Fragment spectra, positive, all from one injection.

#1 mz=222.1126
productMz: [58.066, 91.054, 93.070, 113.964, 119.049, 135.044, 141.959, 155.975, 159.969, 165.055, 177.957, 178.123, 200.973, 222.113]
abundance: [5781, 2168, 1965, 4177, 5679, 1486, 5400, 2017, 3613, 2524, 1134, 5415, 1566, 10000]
assignment: ["C3H8N+", "C7H7+", "C7H9+", null, "C8H7O+", "C8H7O2+", null, null, null, "C9H9O3+", null, "C11H16NO+", null, "C12H16NO3+ precursor"]
Result: The ion is C12H16NO3+. Retention 0.1 min.

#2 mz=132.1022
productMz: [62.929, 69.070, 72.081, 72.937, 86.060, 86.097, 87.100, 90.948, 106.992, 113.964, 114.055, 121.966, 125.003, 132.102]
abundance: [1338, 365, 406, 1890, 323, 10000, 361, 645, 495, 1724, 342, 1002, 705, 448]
assignment: [null, null, "C4H10N+", null, null, "C5H12N+", null, null, null, null, null, null, null, "C6H14NO2+ precursor"]
Result: Likely formula C6H13NO2 ([M+H]+, ion C6H14NO2+). Retention 0.1 min.
Structure candidates for C6H13NO2 [M+H]+, most likely first: Leucine, CC(C)CC(N)C(=O)O: 0.11; Isoleucine, CCC(C)C(N)C(=O)O: 0.11; Norleucine, CCCCC(N)C(=O)O: 0.03; something else: 0.75

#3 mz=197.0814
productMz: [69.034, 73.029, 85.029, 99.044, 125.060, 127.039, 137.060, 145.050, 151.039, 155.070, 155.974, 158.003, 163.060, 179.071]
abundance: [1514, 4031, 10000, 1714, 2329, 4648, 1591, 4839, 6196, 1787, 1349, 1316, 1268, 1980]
assignment: ["C4H5O+", "C3H5O2+", "C4H5O2+", "C5H7O2+", "C7H9O2+", "C6H7O3+", "C8H9O2+", "C6H9O4+", "C8H7O3+", "C8H11O3+", null, null, null, "C10H11O3+"]
Result: Formula C10H12O4 ([M+H]+), rings plus double bonds: 5. No structure assigned. Retention 0.1 min.

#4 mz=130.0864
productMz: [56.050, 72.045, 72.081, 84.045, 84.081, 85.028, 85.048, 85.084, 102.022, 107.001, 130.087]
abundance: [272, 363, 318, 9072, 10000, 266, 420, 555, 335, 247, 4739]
assignment: [null, null, null, "C4H6NO+", "C5H10N+", null, null, null, null, null, "C6H12NO2+ precursor"]
Result: The ion is C6H12NO2+. Retention 0.2 min.

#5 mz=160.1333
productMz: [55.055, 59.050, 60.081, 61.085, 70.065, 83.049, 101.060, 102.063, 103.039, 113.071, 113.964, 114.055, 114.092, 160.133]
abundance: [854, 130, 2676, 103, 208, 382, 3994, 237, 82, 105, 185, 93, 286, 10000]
assignment: ["C4H7+", null, "C3H10N+", null, "C4H8N+", "C5H7O+", "C5H9O2+", null, null, null, null, null, "C6H12NO+", "C8H18NO2+ precursor"]
Result: The ion is C8H18NO2+. Retention 0.3 min.

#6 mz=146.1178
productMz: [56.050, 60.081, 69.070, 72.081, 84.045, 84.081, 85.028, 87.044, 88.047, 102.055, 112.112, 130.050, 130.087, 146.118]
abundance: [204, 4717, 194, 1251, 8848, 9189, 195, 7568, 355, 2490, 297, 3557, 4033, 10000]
assignment: [null, "C3H10N+", null, "C4H10N+", "C4H6NO+", "C5H10N+", null, "C4H7O2+", null, "C4H8NO2+", null, null, "C6H12NO2+", "C7H16NO2+ precursor"]
Result: The ion is C7H16NO2+. Retention 0.3 min.

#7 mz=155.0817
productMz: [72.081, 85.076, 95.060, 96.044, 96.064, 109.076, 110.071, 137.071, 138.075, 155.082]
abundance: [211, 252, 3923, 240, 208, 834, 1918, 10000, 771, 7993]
assignment: [null, null, "C5H7N2+", null, null, "C6H9N2+", null, "C7H9N2O+", null, "C7H11N2O2+ precursor"]
Result: Likely formula C7H10N2O2 ([M+H]+, ion C7H11N2O2+). Retention 0.3 min.
Structure candidates for C7H10N2O2 [M+H]+, most likely first: 3-(1-methylimidazol-4-yl)propanoic acid, Cn1cnc(CCC(=O)O)c1: 0.13; something else: 0.87

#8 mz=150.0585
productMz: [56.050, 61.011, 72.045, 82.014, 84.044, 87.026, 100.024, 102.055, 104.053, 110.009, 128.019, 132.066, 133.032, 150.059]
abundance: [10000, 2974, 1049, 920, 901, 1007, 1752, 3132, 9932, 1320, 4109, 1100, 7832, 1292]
assignment: ["C3H6N+", "C2H5S+", null, null, "C4H6NO+", "C4H7S+", null, "C4H8NO2+", "C4H10NS+", null, null, null, "C5H9O2S+", "C5H12NO2S+ precursor"]
Result: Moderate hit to Methionine, CSCCC(N)C(=O)O; C5H11NO2S as [M+H]+. The formula is firmer than the structure. Retention 0.3 min.

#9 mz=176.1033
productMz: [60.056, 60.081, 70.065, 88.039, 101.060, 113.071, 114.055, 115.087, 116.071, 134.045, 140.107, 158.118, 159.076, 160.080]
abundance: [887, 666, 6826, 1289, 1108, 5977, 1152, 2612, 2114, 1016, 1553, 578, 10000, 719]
assignment: [null, null, "C4H8N+", null, null, "C5H9N2O+", "C5H8NO2+", "C5H11N2O+", "C5H10NO2+", null, null, null, "C6H11N2O3+", null]
Result: [M+H]+ of C6H13N3O3. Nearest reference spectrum Citrulline, NC(=O)NCCCC(N)C(=O)O; the fit is partial, so an isomer is as likely. Retention 0.3 min.

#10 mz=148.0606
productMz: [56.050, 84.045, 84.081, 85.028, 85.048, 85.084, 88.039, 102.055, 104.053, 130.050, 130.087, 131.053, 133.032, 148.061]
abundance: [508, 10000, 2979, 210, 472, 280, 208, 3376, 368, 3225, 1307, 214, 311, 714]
assignment: ["C3H6N+", "C4H6NO+", null, "C4H5O2+", null, null, null, "C4H8NO2+", null, "C5H8NO3+", null, null, null, "C5H10NO4+ precursor"]
Result: Neutral formula C5H9NO4 ([M+H]+); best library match glutamic acid, SMILES NC(CCC(=O)O)C(=O)O. Retention 0.3 min.

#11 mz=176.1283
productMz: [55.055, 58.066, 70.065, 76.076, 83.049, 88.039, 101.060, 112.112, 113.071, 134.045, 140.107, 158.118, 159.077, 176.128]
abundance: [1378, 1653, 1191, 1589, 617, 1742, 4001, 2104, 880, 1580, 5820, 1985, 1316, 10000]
assignment: ["C4H7+", "C3H8N+", "C4H8N+", "C3H10NO+", "C5H7O+", "C3H6NO2+", "C5H9O2+", "C7H14N+", null, null, "C8H14NO+", "C8H16NO2+", null, "C8H18NO3+ precursor"]
Result: Likely formula C8H17NO3 ([M+H]+, ion C8H18NO3+). Retention 0.3 min.
Structure candidates for C8H17NO3 [M+H]+, most likely first: 5-(2-hydroxypropylamino)pentanoic acid, CC(O)CNCCCCC(=O)O: 0.33; 5-(1-hydroxypropan-2-ylamino)pentanoic acid, CC(CO)NCCCCC(=O)O: 0.06; something else: 0.61

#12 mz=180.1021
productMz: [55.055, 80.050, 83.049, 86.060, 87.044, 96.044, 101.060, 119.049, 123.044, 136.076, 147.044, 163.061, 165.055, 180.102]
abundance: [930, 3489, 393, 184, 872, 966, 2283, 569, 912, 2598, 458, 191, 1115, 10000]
assignment: ["C4H7+", "C5H6N+", "C5H7O+", "C4H8NO+", "C4H7O2+", "C5H6NO+", "C5H9O2+", "C8H7O+", "C7H7O2+", "C8H10NO+", null, null, null, "C10H14NO2+ precursor"]
Result: The ion is C10H14NO2+. Retention 0.3 min.

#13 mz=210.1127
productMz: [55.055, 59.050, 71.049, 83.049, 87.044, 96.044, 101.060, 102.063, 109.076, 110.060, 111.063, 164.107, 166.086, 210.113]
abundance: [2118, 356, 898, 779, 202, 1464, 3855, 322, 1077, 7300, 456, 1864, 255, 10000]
assignment: ["C4H7+", "C3H7O+", "C4H7O+", "C5H7O+", null, "C5H6NO+", "C5H9O2+", null, null, "C6H8NO+", null, "C10H14NO+", null, "C11H16NO3+ precursor"]
Result: The ion is C11H16NO3+. Retention 0.3 min.

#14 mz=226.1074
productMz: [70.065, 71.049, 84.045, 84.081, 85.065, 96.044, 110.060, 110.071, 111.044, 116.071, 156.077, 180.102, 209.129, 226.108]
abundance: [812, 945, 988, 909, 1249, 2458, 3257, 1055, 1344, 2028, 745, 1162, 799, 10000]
assignment: ["C4H8N+", "C4H7O+", "C4H6NO+", "C5H10N+", "C5H9O+", "C5H6NO+", "C6H8NO+", null, "C6H7O2+", "C5H10NO2+", null, "C10H14NO2+", null, "C11H16NO4+ precursor"]
Result: The ion is C11H16NO4+. Retention 0.3 min.

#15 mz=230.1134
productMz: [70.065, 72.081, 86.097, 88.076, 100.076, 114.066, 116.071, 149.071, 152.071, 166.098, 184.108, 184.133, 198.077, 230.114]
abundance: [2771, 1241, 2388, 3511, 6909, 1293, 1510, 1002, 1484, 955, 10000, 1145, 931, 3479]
assignment: ["C4H8N+", "C4H10N+", "C5H12N+", "C4H10NO+", "C5H10NO+", "C4H8N3O+", "C5H10NO2+", "C8H9N2O+", "C8H10NO2+", "C8H12N3O+", "C8H14N3O2+", null, null, "C9H16N3O4+ precursor"]
Result: Likely formula C9H15N3O4 ([M+H]+, ion C9H16N3O4+). Retention 0.3 min.

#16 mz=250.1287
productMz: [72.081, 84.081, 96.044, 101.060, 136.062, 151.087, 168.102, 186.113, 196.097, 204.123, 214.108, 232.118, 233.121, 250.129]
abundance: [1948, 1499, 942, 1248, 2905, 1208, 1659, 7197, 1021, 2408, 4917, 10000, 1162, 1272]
assignment: ["C4H10N+", "C5H10N+", "C5H6NO+", "C5H9O2+", null, null, "C9H14NO2+", "C9H16NO3+", "C10H14NO3+", "C9H18NO4+", "C10H16NO4+", "C10H18NO5+", null, "C10H20NO6+ precursor"]
Result: Likely formula C10H19NO6 ([M+H]+, ion C10H20NO6+). Retention 0.3 min.
Structure candidates for C10H19NO6 [M+H]+, most likely first: CC(C)C(NCC1(O)OCC(O)C1O)C(=O)O (in silico): 0.12; CC(C)C(NCC(=O)C(O)C(O)CO)C(=O)O: 0.08; something else: 0.80

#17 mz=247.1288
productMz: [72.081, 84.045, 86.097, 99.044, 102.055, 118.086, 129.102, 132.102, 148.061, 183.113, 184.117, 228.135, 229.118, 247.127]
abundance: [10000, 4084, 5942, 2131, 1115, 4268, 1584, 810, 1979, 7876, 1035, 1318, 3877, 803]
assignment: ["C4H10N+", "C4H6NO+", "C5H12N+", "C5H7O2+", "C4H8NO2+", "C5H12NO2+", "C6H13N2O+", "C6H14NO2+", "C5H10NO4+", "C9H15N2O2+", null, null, "C10H17N2O4+", "C10H19N2O5+ precursor"]
Result: Likely formula C10H18N2O5 ([M+H]+, ion C10H19N2O5+). Retention 0.4 min.
Structure candidates for C10H18N2O5 [M+H]+, most likely first: H-glu-val-oh, CC(C)C(NC(=O)C(N)CCC(=O)O)C(=O)O: 0.49; gamma-glutamylvaline, CC(C)C(NC(=O)CCC(N)C(=O)O)C(=O)O: 0.09; something else: 0.42

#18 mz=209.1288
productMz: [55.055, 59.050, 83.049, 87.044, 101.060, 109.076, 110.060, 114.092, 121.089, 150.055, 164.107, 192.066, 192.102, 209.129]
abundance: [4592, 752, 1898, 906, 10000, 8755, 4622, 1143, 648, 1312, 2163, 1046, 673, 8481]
assignment: ["C4H7+", "C3H7O+", "C5H7O+", "C4H7O2+", "C5H9O2+", "C6H9N2+", "C6H8NO+", "C6H12NO+", null, "C8H8NO2+", "C10H14NO+", null, "C11H14NO2+", "C11H17N2O2+ precursor"]
Result: Ion formula probably C11H17N2O2+. Retention 0.4 min.

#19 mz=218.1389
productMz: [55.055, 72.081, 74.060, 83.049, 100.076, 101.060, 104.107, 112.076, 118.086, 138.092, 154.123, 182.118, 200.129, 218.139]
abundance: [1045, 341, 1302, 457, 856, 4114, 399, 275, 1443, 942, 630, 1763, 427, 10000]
assignment: ["C4H7+", "C4H10N+", "C3H8NO+", "C5H7O+", "C5H10NO+", "C5H9O2+", "C5H14NO+", "C6H10NO+", "C5H12NO2+", "C8H12NO+", "C9H16NO+", "C10H16NO2+", "C10H18NO3+", "C10H20NO4+ precursor"]
Result: The ion is C10H20NO4+. Retention 0.4 min.

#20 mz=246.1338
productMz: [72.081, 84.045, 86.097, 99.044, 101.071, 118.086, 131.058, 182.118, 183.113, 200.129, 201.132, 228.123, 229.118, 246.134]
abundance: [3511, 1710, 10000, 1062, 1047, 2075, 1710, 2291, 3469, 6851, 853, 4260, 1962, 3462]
assignment: ["C4H10N+", "C4H6NO+", "C5H12N+", "C5H7O2+", null, "C5H12NO2+", null, "C10H16NO2+", null, "C10H18NO3+", null, "C11H18NO4+", null, "C11H20NO5+ precursor"]
Result: The ion is C11H20NO5+. Retention 0.4 min.

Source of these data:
Sample origin: Homo sapiens
Acquired on: Q Exactive
Study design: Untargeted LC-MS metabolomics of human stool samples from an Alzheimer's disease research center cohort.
Run details: material: stool
Study: U19 Stanford ADRC Samples
Keywords: metabolomics, stool samples
Repository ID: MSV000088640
